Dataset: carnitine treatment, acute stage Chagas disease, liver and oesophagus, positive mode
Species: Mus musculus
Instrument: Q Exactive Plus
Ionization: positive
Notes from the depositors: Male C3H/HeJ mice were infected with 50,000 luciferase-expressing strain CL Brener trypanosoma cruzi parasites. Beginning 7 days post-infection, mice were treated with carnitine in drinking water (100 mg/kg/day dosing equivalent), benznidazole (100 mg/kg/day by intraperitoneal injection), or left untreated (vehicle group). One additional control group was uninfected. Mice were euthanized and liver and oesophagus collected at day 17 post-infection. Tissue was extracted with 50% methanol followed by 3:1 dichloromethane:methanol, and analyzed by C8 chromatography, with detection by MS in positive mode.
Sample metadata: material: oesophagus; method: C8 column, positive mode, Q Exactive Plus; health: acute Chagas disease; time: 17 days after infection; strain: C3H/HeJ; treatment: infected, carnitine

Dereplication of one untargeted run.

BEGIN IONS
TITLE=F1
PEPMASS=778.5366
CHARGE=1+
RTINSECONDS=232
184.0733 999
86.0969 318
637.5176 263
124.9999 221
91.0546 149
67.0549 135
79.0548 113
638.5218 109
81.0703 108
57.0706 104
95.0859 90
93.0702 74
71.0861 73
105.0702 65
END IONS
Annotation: Ion formula probably C44H77NO8P+. Confidence 0.52.
Annotated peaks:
- 184.0733 C5H15NO4P+
- 124.9999 C2H6O4P+
- 105.0702 C8H9+
- 95.0859 C7H11+
- 93.0702 C7H9+
- 91.0546 C7H7+
- 86.0969 C5H12N+
- 81.0703 C6H9+
- 79.0548 C6H7+
- 71.0861 C5H11+
- 67.0549 C5H7+
- 57.0706 C4H9+

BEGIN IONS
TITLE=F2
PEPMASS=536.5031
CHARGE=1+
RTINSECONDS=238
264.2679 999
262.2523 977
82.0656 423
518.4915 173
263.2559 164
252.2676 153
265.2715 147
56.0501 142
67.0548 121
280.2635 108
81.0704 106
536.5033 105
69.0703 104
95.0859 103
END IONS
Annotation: Lipid: Cer 34:2;O2 (C34H65NO3, [M+H]+).
Annotated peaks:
- 536.5033 C34H66NO3+ precursor
- 280.2635 C18H34NO+
- 264.2679 C18H34N+
- 262.2523 C18H32N+
- 95.0859 C7H11+
- 82.0656 C5H8N+
- 81.0704 C6H9+
- 69.0703 C5H9+
- 67.0548 C5H7+
- 56.0501 C3H6N+

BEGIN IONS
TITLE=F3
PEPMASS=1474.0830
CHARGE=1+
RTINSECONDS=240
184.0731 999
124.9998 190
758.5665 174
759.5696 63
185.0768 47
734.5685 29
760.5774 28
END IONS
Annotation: No annotation.

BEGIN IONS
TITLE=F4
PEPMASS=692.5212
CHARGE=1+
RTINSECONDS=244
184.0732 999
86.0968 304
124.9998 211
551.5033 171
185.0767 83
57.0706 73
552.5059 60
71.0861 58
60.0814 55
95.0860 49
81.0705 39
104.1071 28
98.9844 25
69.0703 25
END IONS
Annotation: Composition C37H75NO8P+; not identified further. Likely class: Glycerophospholipids. Confidence 1.00.
Annotated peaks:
- 551.5033 C35H67O4+ loss of C2H8NO4P
- 184.0732 C5H15NO4P+
- 124.9998 C2H6O4P+
- 95.0860 C7H11+
- 86.0968 C5H12N+
- 71.0861 C5H11+
- 60.0814 C3H10N+
- 57.0706 C4H9+

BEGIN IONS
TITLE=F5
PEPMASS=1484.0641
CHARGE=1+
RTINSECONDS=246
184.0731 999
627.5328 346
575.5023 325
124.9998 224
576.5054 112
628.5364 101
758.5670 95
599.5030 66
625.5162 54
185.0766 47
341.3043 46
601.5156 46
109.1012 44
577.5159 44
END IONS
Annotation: [2M+H]+ of PE 36:3, C41H76NO8P. Another ion of the same compound would help confirm this. Confidence 0.91.
Annotated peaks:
- 341.3043 C21H41O3+
- 184.0731 C5H15NO4P+
- 124.9998 C2H6O4P+
- 109.1012 C8H13+
